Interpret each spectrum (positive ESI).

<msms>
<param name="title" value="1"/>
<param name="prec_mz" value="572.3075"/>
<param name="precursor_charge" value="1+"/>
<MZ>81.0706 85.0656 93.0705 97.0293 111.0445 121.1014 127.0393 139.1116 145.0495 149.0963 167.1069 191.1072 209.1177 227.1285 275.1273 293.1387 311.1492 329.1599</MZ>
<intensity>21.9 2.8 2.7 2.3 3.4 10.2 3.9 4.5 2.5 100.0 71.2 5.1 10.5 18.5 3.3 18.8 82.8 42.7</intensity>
<annotation>"C6H9+" "" "" "" "" "C9H13+" "" "C9H15O+" "" "C10H13O+" "C10H15O2+" "C12H15O2+" "C12H17O3+" "C12H19O4+" "" "C16H21O5+" "C16H23O6+" "C16H25O7+"</annotation>
</msms>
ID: Likely formula C28H42O11 ([M+NH4]+, ion C28H46NO11+). Class: Saccharolipids. Confidence 0.99. RT = 5.2 min.
Possible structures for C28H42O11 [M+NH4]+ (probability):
- 0.44 CC(C)(O)C1CC=C(C(=O)OCC2OC(OCCC=CCC3C(=O)CCC3CC(=O)O)C(O)C(O)C2O)CC1
- 0.56 not listed

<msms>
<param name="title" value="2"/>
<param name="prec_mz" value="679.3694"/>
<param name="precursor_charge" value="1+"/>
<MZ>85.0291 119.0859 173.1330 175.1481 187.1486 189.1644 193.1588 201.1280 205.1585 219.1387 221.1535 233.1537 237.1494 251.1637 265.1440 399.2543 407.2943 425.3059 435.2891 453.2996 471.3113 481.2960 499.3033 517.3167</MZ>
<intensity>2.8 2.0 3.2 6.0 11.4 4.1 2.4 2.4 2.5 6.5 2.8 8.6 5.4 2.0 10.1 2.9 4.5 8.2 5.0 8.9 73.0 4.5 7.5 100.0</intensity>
<annotation>"" "" "" "C13H19+" "C14H19+" "C14H21+" "" "" "" "C14H19O2+" "" "C15H21O2+" "C14H21O3+" "" "C15H21O4+" "" "C28H39O2+" "C28H41O3+" "C29H39O3+" "C29H41O4+" "C29H43O5+" "C30H41O5+" "" "C30H45O7+"</annotation>
</msms>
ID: Likely formula C36H54O12 ([M+H]+, ion C36H55O12+). Confidence 0.98. RT = 5.1 min

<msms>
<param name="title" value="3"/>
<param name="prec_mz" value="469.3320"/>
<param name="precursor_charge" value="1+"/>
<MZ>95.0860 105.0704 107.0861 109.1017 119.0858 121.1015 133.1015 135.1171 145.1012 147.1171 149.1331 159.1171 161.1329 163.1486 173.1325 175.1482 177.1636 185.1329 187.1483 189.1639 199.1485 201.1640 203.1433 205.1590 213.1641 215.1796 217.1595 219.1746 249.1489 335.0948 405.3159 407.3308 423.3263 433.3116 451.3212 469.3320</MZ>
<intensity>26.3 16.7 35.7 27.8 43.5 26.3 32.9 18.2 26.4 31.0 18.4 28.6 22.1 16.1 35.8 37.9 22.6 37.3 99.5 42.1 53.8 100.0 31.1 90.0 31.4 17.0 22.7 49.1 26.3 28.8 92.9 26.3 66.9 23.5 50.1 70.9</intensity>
<annotation>"C7H11+" "C8H9+" "C8H11+" "C8H13+" "C9H11+" "C9H13+" "C10H13+" "C10H15+" "C11H13+" "C11H15+" "C11H17+" "C12H15+" "C12H17+" "C12H19+" "C13H17+" "C13H19+" "C13H21+" "C14H17+" "C14H19+" "C14H21+" "C15H19+" "C15H21+" "C14H19O+" "C14H21O+" "C16H21+" "C16H23+" "C15H21O+" "C15H23O+" "" "" "C29H41O+ loss of CH2O2 + H2O" "C29H43O+ loss of CH2O3" "" "C30H41O2+ loss of 2 H2O" "C30H43O3+ loss of H2O" "precursor"</annotation>
</msms>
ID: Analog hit: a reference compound | C=C(C)C1CCC2(C(=O)O)CCC3(C)C(CCC4C5(C)CCC(=O)C(C)(C)C5C(O)CC43C)C12 | [M+H]+ | delta -2.0157 | -H2. (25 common, 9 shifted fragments) So [M+H]+ of C30H44O4. Reads as two fewer hydrogens (one more ring or double bond). Treat the relationship as a lead only. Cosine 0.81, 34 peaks. RT = 5.0 min

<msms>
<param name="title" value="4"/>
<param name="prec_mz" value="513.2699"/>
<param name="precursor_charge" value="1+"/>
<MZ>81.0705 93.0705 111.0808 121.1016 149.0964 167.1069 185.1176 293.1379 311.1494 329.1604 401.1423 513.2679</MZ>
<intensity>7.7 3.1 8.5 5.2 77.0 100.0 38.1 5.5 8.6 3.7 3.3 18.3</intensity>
<annotation>"C6H9+" "" "C7H11O+" "C9H13+" "C10H13O+" "C10H15O2+" "C10H17O3+" "C16H21O5+" "C16H23O6+" "" "" "precursor"</annotation>
</msms>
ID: Composition C26H41O10+; not identified further. Confidence 1.00. RT = 5.3 min

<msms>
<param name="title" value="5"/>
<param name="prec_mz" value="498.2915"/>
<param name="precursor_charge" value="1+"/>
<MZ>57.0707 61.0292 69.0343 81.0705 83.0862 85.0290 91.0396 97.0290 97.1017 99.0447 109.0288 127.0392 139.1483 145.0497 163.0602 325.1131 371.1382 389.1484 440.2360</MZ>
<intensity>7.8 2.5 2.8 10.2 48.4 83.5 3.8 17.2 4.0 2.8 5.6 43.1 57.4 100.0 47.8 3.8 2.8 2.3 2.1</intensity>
<annotation>"C4H9+" "" "" "C6H9+" "C6H11+" "C4H5O2+" "" "C5H5O2+" "C7H13+" "" "C6H5O2+" "C6H7O3+" "C10H19+" "C6H9O4+" "C6H11O5+" "" "" "" ""</annotation>
</msms>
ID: Likely formula C22H40O11 ([M+NH4]+, ion C22H44NO11+). Confidence 0.97. RT = 5.2 min.
Possible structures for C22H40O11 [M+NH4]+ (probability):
- 0.08 CC(C)=CCCC(C)CCOC1OC(CO)C(OC2OC(CO)C(O)C(O)C2O)C(O)C1O
- 0.04 CC1CCC(C(C)C)C(OC2OC(CO)C(O)C(O)C2OC2OC(CO)C(O)C(O)C2O)C1
- 0.88 not listed

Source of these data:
Organism: Mentha x piperita
Instrument: Orbitrap Fusion
This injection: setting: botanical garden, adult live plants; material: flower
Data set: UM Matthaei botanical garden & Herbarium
